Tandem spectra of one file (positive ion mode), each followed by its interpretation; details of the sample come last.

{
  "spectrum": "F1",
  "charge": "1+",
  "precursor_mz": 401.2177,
  "ions": [[401.2165,49,"C20H33O8+ precursor"],[329.1597,32],[311.1491,23],[255.1591,55,"C14H23O4+"],[201.1122,999,"C10H17O4+"],[183.1017,330,"C10H15O3+"],[147.0653,329,"C6H11O4+"],[129.0547,684],[111.0441,752,"C6H7O2+"],[101.0598,357,"C5H9O2+"],[83.0493,103,"C5H7O+"]]
}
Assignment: Ion formula C20H33O8+; adduct and structure open. Class: Carboxylic acids and derivatives. (p = 1.00). It comes off at 5.4 min.

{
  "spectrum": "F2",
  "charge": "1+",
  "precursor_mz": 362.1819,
  "ions": [[345.1549,999,"C16H25O8+ (NH3 lost)"],[345.1115,22],[217.1073,240,"C10H17O5+"],[199.0967,23],[173.0810,388,"C8H13O4+"],[155.0704,522,"C8H11O3+"],[129.0548,41],[120.9568,46],[111.0441,77,"C6H7O2+"],[83.0494,45,"C5H7O+"]]
}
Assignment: C16H28NO8+; most likely C16H24O8 as [M+NH4]+. No structure assigned. Class: Carboxylic acids and derivatives. (p = 0.99). It comes off at 5.5 min.
Chance of each structure for C16H24O8 [M+NH4]+: 1,4,11,14-tetraoxacycloicosane-5,10,15,20-tetrone, O=C1CCCCC(=O)OCCOC(=O)CCCCC(=O)OCCO1, p=0.53; 1,6,11,16-tetraoxacycloicosane-2,5,12,15-tetrone, O=C1CCC(=O)OCCCCOC(=O)CCC(=O)OCCCCO1, p=0.03; something else, p=0.44

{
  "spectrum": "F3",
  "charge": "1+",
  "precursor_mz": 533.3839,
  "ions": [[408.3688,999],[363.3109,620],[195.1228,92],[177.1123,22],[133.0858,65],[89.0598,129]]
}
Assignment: No confident match or formula. It comes off at 5.5 min.

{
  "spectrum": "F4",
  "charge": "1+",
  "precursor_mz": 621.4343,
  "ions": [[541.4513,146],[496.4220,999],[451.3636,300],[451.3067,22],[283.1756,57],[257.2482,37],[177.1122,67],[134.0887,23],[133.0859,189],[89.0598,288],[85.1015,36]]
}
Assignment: Not annotated. It comes off at 5.8 min.

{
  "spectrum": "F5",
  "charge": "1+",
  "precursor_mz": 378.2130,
  "ions": [[361.1879,48,"C17H29O8+ (NH3 lost)"],[233.1395,43,"C11H21O5+"],[215.1281,999,"C11H19O4+"],[201.1123,333,"C10H17O4+"],[183.1017,138,"C10H15O3+"],[161.0810,718,"C7H13O4+"],[147.0652,103,"C6H11O4+"],[143.0704,768,"C7H11O3+"],[129.0548,362],[115.0754,216,"C6H11O2+"],[111.0442,699,"C6H7O2+"],[101.0597,108,"C5H9O2+"],[97.0648,66,"C6H9O+"],[83.0493,74,"C5H7O+"]]
}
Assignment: C17H32NO8+; most likely C17H28O8 as [M+NH4]+. No structure assigned. Class: Carboxylic acids and derivatives. (p = 1.00). It comes off at 5.6 min.
Chance of each structure for C17H28O8 [M+NH4]+: COC(=O)CCCCC(=O)OCCCCOC(=O)CCCCC(=O)O (in silico), p=0.07; O=C(O)CCCCCC(=O)OCCCCOC(=O)CCCCC(=O)O (in silico), p=0.04; something else, p=0.89

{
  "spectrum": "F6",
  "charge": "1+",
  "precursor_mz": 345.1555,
  "ions": [[345.1544,709,"C16H25O8+ precursor"],[291.1956,112],[217.1072,370,"C10H17O5+"],[173.0811,723,"C8H13O4+"],[160.0713,35],[155.0704,999,"C8H11O3+"],[135.0798,44,"C9H11O+"],[127.0752,62,"C7H11O2+"],[111.0441,218,"C6H7O2+"],[109.0649,39],[101.0596,46,"C5H9O2+"],[85.0649,37],[83.0856,41,"C6H11+"],[83.0493,121,"C5H7O+"]]
}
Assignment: Ion formula C16H25O8+; adduct and structure open. (p = 0.99). It comes off at 5.6 min.

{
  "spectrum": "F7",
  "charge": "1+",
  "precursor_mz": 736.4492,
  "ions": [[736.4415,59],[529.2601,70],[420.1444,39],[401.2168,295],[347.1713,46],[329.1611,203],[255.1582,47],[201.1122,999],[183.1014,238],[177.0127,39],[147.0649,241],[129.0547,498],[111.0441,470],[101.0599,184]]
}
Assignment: Unknown. It comes off at 5.5 min.

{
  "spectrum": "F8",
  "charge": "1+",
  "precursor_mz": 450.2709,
  "ions": [[361.1855,104,"C17H29O8+ (C4H11NO lost)"],[233.1380,56,"C11H21O5+"],[215.1282,999,"C11H19O4+"],[201.1123,383,"C10H17O4+"],[183.1019,183,"C10H15O3+"],[161.0811,653,"C7H13O4+"],[147.0654,159,"C6H11O4+"],[143.0704,699,"C7H11O3+"],[129.0547,434],[115.0756,210,"C6H11O2+"],[111.0442,671,"C6H7O2+"],[101.0598,178,"C5H9O2+"],[97.0649,34],[83.0496,79,"C5H7O+"]]
}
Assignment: C21H40NO9+; most likely C21H36O9 as [M+NH4]+. No structure assigned. (p = 0.98). It comes off at 5.4 min.

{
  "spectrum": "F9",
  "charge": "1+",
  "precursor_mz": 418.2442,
  "ions": [[401.2173,301,"C20H33O8+ (NH3 lost)"],[329.1596,119],[311.1492,36],[255.1593,56,"C14H23O4+"],[201.1122,999,"C10H17O4+"],[183.1016,259,"C10H15O3+"],[147.0652,233,"C6H11O4+"],[129.0546,554],[111.0441,503,"C6H7O2+"],[101.0598,203,"C5H9O2+"],[83.0493,50,"C5H7O+"]]
}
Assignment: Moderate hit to (AA-BD)2 cylic, O=C1CCCCC(=O)OCCCCOC(=O)CCCCC(=O)OCCCCO1; C20H32O8 as [M+NH4]+. The formula is firmer than the structure. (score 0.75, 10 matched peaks). It comes off at 5.6 min.

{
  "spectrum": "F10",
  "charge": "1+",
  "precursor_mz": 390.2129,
  "ions": [[373.1861,873,"C18H29O8+ (NH3 lost)"],[245.1388,46,"C12H21O5+"],[227.1282,67,"C12H19O4+"],[183.1024,25],[173.0810,999,"C8H13O4+"],[155.0704,350,"C8H11O3+"],[147.0659,21],[129.0548,102],[111.0441,214,"C6H7O2+"],[101.0597,62,"C5H9O2+"],[83.0495,46,"C5H7O+"]]
}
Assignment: C18H32NO8+; most likely C18H28O8 as [M+NH4]+. No structure assigned. Class: Carboxylic acids and derivatives. (p = 1.00). It comes off at 5.4 min.
Chance of each structure for C18H28O8 [M+NH4]+: O=C1CCCCC(=O)OCCOC(=O)CCCCC(=O)OCCCCO1 (in silico), p=0.11; something else, p=0.89

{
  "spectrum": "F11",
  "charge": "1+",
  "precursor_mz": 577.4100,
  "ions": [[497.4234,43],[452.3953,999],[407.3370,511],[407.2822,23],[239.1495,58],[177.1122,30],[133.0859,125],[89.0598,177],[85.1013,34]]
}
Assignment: Unassigned. It comes off at 5.7 min.

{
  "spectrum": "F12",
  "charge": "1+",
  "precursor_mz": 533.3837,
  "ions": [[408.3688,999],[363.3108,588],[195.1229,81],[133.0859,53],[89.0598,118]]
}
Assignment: No confident match or formula. It comes off at 5.5 min.

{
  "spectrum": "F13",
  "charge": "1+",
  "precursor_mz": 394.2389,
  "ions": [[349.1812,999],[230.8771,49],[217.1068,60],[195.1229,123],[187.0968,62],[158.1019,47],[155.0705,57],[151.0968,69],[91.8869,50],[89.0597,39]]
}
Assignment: Unknown. It comes off at 5.7 min.

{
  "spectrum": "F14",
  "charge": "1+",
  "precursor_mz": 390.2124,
  "ions": [[373.1861,879,"C18H29O8+ (NH3 lost)"],[349.1814,41],[245.1379,42,"C12H21O5+"],[227.1281,59,"C12H19O4+"],[183.1005,22],[173.0811,999,"C8H13O4+"],[155.0705,372,"C8H11O3+"],[147.0648,25],[129.0547,93],[111.0442,173,"C6H7O2+"],[101.0598,54,"C5H9O2+"],[91.8908,23],[83.0493,57,"C5H7O+"]]
}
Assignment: C18H32NO8+; most likely C18H28O8 as [M+NH4]+. No structure assigned. Class: Carboxylic acids and derivatives. (p = 1.00). It comes off at 5.7 min.
Chance of each structure for C18H28O8 [M+NH4]+: O=C1CCCCC(=O)OCCOC(=O)CCCCC(=O)OCCCCO1 (in silico), p=0.11; something else, p=0.89

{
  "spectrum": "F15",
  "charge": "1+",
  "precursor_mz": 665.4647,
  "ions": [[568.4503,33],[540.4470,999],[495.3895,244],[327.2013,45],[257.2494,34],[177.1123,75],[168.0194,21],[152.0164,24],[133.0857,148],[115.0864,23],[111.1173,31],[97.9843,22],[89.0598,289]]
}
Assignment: Unassigned. It comes off at 5.8 min.

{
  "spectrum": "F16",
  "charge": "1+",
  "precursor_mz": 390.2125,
  "ions": [[373.2345,30],[373.1859,868,"C18H29O8+ (NH3 lost)"],[373.1372,32],[349.1799,28],[245.1392,49,"C12H21O5+"],[227.1282,67,"C12H19O4+"],[183.1017,43,"C10H15O3+"],[173.0810,999,"C8H13O4+"],[155.0704,422,"C8H11O3+"],[147.0652,31],[129.0551,114],[111.0442,182,"C6H7O2+"],[101.0598,62,"C5H9O2+"],[83.0494,27]]
}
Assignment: C18H32NO8+; most likely C18H28O8 as [M+NH4]+. No structure assigned. Class: Carboxylic acids and derivatives. (p = 1.00). It comes off at 5.6 min.
Chance of each structure for C18H28O8 [M+NH4]+: O=C1CCCCC(=O)OCCOC(=O)CCCCC(=O)OCCCCO1 (in silico), p=0.11; something else, p=0.89

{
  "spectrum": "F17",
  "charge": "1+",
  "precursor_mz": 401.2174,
  "ions": [[401.2163,51,"C20H33O8+ precursor"],[329.1597,35],[311.1500,23],[255.1595,56,"C14H23O4+"],[201.1122,999,"C10H17O4+"],[183.1017,322,"C10H15O3+"],[147.0653,316,"C6H11O4+"],[129.0547,716],[111.0442,813,"C6H7O2+"],[101.0598,347,"C5H9O2+"],[85.0286,25],[83.0493,101,"C5H7O+"]]
}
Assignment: Ion formula C20H33O8+; adduct and structure open. Class: Carboxylic acids and derivatives. (p = 1.00). It comes off at 5.6 min.

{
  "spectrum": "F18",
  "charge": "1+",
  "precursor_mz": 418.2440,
  "ions": [[401.2173,302,"C20H33O8+ (NH3 lost)"],[383.2071,21],[329.1597,124],[311.1490,36],[255.1592,59,"C14H23O4+"],[201.1122,999,"C10H17O4+"],[183.1017,264,"C10H15O3+"],[147.0652,243,"C6H11O4+"],[129.0546,562],[111.0441,509,"C6H7O2+"],[101.0597,209,"C5H9O2+"],[83.0493,50,"C5H7O+"]]
}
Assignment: C20H32O8, [M+NH4]+: (AA-BD)2 cylic or an isomer (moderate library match). O=C1CCCCC(=O)OCCCCOC(=O)CCCCC(=O)OCCCCO1. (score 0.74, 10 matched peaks). It comes off at 5.5 min.

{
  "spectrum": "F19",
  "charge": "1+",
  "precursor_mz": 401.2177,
  "ions": [[401.2169,59,"C20H33O8+ precursor"],[329.1596,36],[311.1497,22],[255.1593,66,"C14H23O4+"],[201.1122,999,"C10H17O4+"],[183.1017,320,"C10H15O3+"],[147.0653,336,"C6H11O4+"],[129.0547,704],[111.0441,768,"C6H7O2+"],[101.0598,352,"C5H9O2+"],[85.0286,22],[83.0493,95,"C5H7O+"]]
}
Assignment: Ion formula C20H33O8+; adduct and structure open. Class: Carboxylic acids and derivatives. (p = 1.00). It comes off at 5.7 min.

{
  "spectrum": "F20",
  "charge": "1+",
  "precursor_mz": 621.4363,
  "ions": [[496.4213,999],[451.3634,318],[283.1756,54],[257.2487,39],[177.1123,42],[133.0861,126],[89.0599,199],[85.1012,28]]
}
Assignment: Unknown. It comes off at 5.7 min.

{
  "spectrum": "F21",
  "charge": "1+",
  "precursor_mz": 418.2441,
  "ions": [[401.2173,286,"C20H33O8+ (NH3 lost)"],[383.2070,21],[329.1598,114],[311.1492,36],[283.2633,23],[255.1592,54,"C14H23O4+"],[201.1122,999,"C10H17O4+"],[183.1017,253,"C10H15O3+"],[147.0652,242,"C6H11O4+"],[129.0546,538],[111.0441,516,"C6H7O2+"],[101.0598,205,"C5H9O2+"],[83.0493,54,"C5H7O+"]]
}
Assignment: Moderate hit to (AA-BD)2 cylic, O=C1CCCCC(=O)OCCCCOC(=O)CCCCC(=O)OCCCCO1; C20H32O8 as [M+NH4]+. The formula is firmer than the structure. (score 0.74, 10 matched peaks). It comes off at 5.8 min.

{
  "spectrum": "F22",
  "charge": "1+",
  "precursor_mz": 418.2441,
  "ions": [[401.2173,310,"C20H33O8+ (NH3 lost)"],[329.1597,121],[311.1492,35],[255.1591,53,"C14H23O4+"],[201.1122,999,"C10H17O4+"],[183.1017,254,"C10H15O3+"],[147.0652,215,"C6H11O4+"],[129.0546,535],[111.0441,511,"C6H7O2+"],[101.0598,204,"C5H9O2+"],[83.0493,50,"C5H7O+"]]
}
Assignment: Tentative: (AA-BD)2 cylic (C20H32O8, [M+NH4]+), O=C1CCCCC(=O)OCCCCOC(=O)CCCCC(=O)OCCCCO1, or a close isomer. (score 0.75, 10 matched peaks). It comes off at 5.7 min.

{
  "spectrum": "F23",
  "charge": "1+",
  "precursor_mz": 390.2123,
  "ions": [[373.2352,22],[373.1862,951,"C18H29O8+ (NH3 lost)"],[373.1374,31],[245.1389,49,"C12H21O5+"],[227.1284,87,"C12H19O4+"],[183.1016,24],[173.0810,999,"C8H13O4+"],[155.0704,378,"C8H11O3+"],[147.0651,33],[129.0551,91],[111.0440,215,"C6H7O2+"],[101.0597,57,"C5H9O2+"],[91.8892,25],[83.0494,48,"C5H7O+"]]
}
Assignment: C18H32NO8+; most likely C18H28O8 as [M+NH4]+. No structure assigned. Class: Carboxylic acids and derivatives. (p = 1.00). It comes off at 5.5 min.
Chance of each structure for C18H28O8 [M+NH4]+: O=C1CCCCC(=O)OCCOC(=O)CCCCC(=O)OCCCCO1 (in silico), p=0.11; something else, p=0.89

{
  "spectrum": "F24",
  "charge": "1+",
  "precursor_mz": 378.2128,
  "ions": [[361.1851,57,"C17H29O8+ (NH3 lost)"],[215.1281,999,"C11H19O4+"],[215.1070,38],[201.1123,343,"C10H17O4+"],[183.1017,151,"C10H15O3+"],[161.0811,576,"C7H13O4+"],[147.0654,60,"C6H11O4+"],[143.0704,635,"C7H11O3+"],[129.0547,314],[115.0754,239,"C6H11O2+"],[111.0442,611,"C6H7O2+"],[101.0600,115,"C5H9O2+"],[97.0647,44,"C6H9O+"],[83.0493,69,"C5H7O+"]]
}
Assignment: C17H32NO8+; most likely C17H28O8 as [M+NH4]+. No structure assigned. Class: Carboxylic acids and derivatives. (p = 1.00). It comes off at 5.4 min.
Chance of each structure for C17H28O8 [M+NH4]+: COC(=O)CCCCC(=O)OCCCCOC(=O)CCCCC(=O)O (in silico), p=0.07; O=C(O)CCCCCC(=O)OCCCCOC(=O)CCCCC(=O)O (in silico), p=0.04; something else, p=0.89

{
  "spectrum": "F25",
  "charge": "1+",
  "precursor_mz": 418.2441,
  "ions": [[401.2172,309,"C20H33O8+ (NH3 lost)"],[383.2064,23],[329.1597,122],[311.1491,36],[255.1593,54,"C14H23O4+"],[201.1122,999,"C10H17O4+"],[183.1016,251,"C10H15O3+"],[147.0652,227,"C6H11O4+"],[129.0546,527],[111.0441,488,"C6H7O2+"],[101.0598,201,"C5H9O2+"],[83.0493,48,"C5H7O+"]]
}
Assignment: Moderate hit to (AA-BD)2 cylic, O=C1CCCCC(=O)OCCCCOC(=O)CCCCC(=O)OCCCCO1; C20H32O8 as [M+NH4]+. The formula is firmer than the structure. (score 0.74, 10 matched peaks). It comes off at 5.4 min.

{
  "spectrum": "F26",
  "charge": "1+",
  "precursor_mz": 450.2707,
  "ions": [[433.2111,38],[361.1854,110,"C17H29O8+ (C4H11NO lost)"],[233.1399,71,"C11H21O5+"],[215.1282,999,"C11H19O4+"],[201.1122,418,"C10H17O4+"],[183.1019,176,"C10H15O3+"],[161.0811,602,"C7H13O4+"],[147.0652,139,"C6H11O4+"],[143.0704,639,"C7H11O3+"],[129.0547,438],[115.0753,162,"C6H11O2+"],[111.0442,725,"C6H7O2+"],[101.0597,165,"C5H9O2+"],[83.0492,83,"C5H7O+"]]
}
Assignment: C21H40NO9+; most likely C21H36O9 as [M+NH4]+. No structure assigned. (p = 0.98). It comes off at 5.5 min.

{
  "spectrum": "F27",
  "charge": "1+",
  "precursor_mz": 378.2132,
  "ions": [[361.1853,42,"C17H29O8+ (NH3 lost)"],[215.1280,999,"C11H19O4+"],[215.1074,51,"C14H15O2+"],[201.1122,347,"C10H17O4+"],[183.1018,139,"C10H15O3+"],[161.0810,639,"C7H13O4+"],[147.0652,76,"C6H11O4+"],[143.0704,712,"C7H11O3+"],[129.0546,304],[115.0754,207,"C6H11O2+"],[111.0441,731,"C6H7O2+"],[101.0599,88,"C5H9O2+"],[97.0649,36],[83.0493,85,"C5H7O+"]]
}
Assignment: C17H32NO8+; most likely C17H28O8 as [M+NH4]+. No structure assigned. Class: Carboxylic acids and derivatives. (p = 1.00). It comes off at 5.7 min.
Chance of each structure for C17H28O8 [M+NH4]+: COC(=O)CCCCC(=O)OCCCCOC(=O)CCCCC(=O)O (in silico), p=0.07; O=C(O)CCCCCC(=O)OCCCCOC(=O)CCCCC(=O)O (in silico), p=0.04; something else, p=0.89

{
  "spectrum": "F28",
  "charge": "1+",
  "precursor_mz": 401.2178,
  "ions": [[401.2172,43,"C20H33O8+ precursor"],[329.1591,37],[311.1500,20],[255.1594,61,"C14H23O4+"],[201.1122,999,"C10H17O4+"],[183.1017,302,"C10H15O3+"],[171.0143,38],[147.0653,333,"C6H11O4+"],[129.0547,707],[111.0442,802,"C6H7O2+"],[101.0598,385,"C5H9O2+"],[83.0493,97,"C5H7O+"]]
}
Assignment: Ion formula C20H33O8+; adduct and structure open. Class: Carboxylic acids and derivatives. (p = 1.00). It comes off at 5.6 min.

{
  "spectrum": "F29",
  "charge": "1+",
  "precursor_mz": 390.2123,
  "ions": [[373.1862,891,"C18H29O8+ (NH3 lost)"],[349.1799,39],[325.1165,25],[245.1375,30],[227.1277,56,"C12H19O4+"],[200.2087,22],[183.1028,29],[173.0810,999,"C8H13O4+"],[155.0702,351,"C8H11O3+"],[147.0652,44,"C6H11O4+"],[129.0545,80],[111.0441,195,"C6H7O2+"],[101.0598,51,"C5H9O2+"],[83.0494,46,"C5H7O+"]]
}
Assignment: C18H32NO8+; most likely C18H28O8 as [M+NH4]+. No structure assigned. Class: Carboxylic acids and derivatives. (p = 1.00). It comes off at 5.8 min.
Chance of each structure for C18H28O8 [M+NH4]+: O=C1CCCCC(=O)OCCOC(=O)CCCCC(=O)OCCCCO1 (in silico), p=0.11; something else, p=0.89

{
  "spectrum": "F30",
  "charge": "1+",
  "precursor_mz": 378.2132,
  "ions": [[361.1854,59,"C17H29O8+ (NH3 lost)"],[233.1383,39],[215.1280,999,"C11H19O4+"],[201.1120,385,"C10H17O4+"],[183.1018,140,"C10H15O3+"],[161.0809,656,"C7H13O4+"],[147.0653,85,"C6H11O4+"],[143.0704,739,"C7H11O3+"],[129.0546,325],[115.0753,202,"C6H11O2+"],[111.0441,674,"C6H7O2+"],[101.0599,104,"C5H9O2+"],[97.0647,71,"C6H9O+"],[83.0493,86,"C5H7O+"]]
}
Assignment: C17H32NO8+; most likely C17H28O8 as [M+NH4]+. No structure assigned. Class: Carboxylic acids and derivatives. (p = 1.00). It comes off at 5.8 min.
Chance of each structure for C17H28O8 [M+NH4]+: COC(=O)CCCCC(=O)OCCCCOC(=O)CCCCC(=O)O (in silico), p=0.07; O=C(O)CCCCCC(=O)OCCCCOC(=O)CCCCC(=O)O (in silico), p=0.04; something else, p=0.89

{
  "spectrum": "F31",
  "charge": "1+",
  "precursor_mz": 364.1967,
  "ions": [[347.1650,29],[329.1589,93,"C16H25O7+ (H2O + NH3 lost)"],[311.1479,22],[201.1123,999,"C10H17O4+"],[183.1018,95,"C10H15O3+"],[147.0653,376,"C6H11O4+"],[129.0547,512],[111.0442,443,"C6H7O2+"],[101.0598,186,"C5H9O2+"],[83.0492,35]]
}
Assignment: C16H30NO8+; most likely C16H26O8 as [M+NH4]+. No structure assigned. Class: Carboxylic acids and derivatives. (p = 1.00). It comes off at 5.6 min.
Chance of each structure for C16H26O8 [M+NH4]+: 6-[4-(5-carboxypentanoyloxy)butoxy]-6-oxohexanoic acid, O=C(O)CCCCC(=O)OCCCCOC(=O)CCCCC(=O)O, p=0.61; 6-[3-(5-carboxypentanoyloxy)butoxy]-6-oxohexanoic acid, CC(CCOC(=O)CCCCC(=O)O)OC(=O)CCCCC(=O)O, p=0.15; something else, p=0.24

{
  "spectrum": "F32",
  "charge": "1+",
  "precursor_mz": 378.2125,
  "ions": [[233.1379,44,"C11H21O5+"],[215.1281,999,"C11H19O4+"],[201.1122,363,"C10H17O4+"],[183.1016,148,"C10H15O3+"],[161.0810,638,"C7H13O4+"],[147.0656,85,"C6H11O4+"],[143.0704,729,"C7H11O3+"],[129.0546,354],[115.0754,217,"C6H11O2+"],[111.0441,690,"C6H7O2+"],[101.0598,127,"C5H9O2+"],[97.0648,57,"C6H9O+"],[91.8893,37],[83.0493,68,"C5H7O+"]]
}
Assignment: C17H32NO8+; most likely C17H28O8 as [M+NH4]+. No structure assigned. Class: Carboxylic acids and derivatives. (p = 1.00). It comes off at 5.5 min.
Chance of each structure for C17H28O8 [M+NH4]+: COC(=O)CCCCC(=O)OCCCCOC(=O)CCCCC(=O)O (in silico), p=0.07; O=C(O)CCCCCC(=O)OCCCCOC(=O)CCCCC(=O)O (in silico), p=0.04; something else, p=0.89

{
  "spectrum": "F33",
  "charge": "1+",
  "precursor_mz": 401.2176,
  "ions": [[401.2166,39,"C20H33O8+ precursor"],[329.1596,37],[311.1501,26],[255.1594,70,"C14H23O4+"],[201.1122,999,"C10H17O4+"],[183.1017,304,"C10H15O3+"],[171.0143,22],[147.0653,315,"C6H11O4+"],[129.0547,707],[111.0441,744,"C6H7O2+"],[101.0598,353,"C5H9O2+"],[83.0493,92,"C5H7O+"]]
}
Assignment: Ion formula C20H33O8+; adduct and structure open. Class: Carboxylic acids and derivatives. (p = 1.00). It comes off at 5.5 min.

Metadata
MS platform: Q Exactive
Study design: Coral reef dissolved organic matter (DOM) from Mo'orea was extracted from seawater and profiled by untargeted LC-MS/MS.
Method: Q Exactive LC-MS/MS, PPL extract
Run type: blank
Data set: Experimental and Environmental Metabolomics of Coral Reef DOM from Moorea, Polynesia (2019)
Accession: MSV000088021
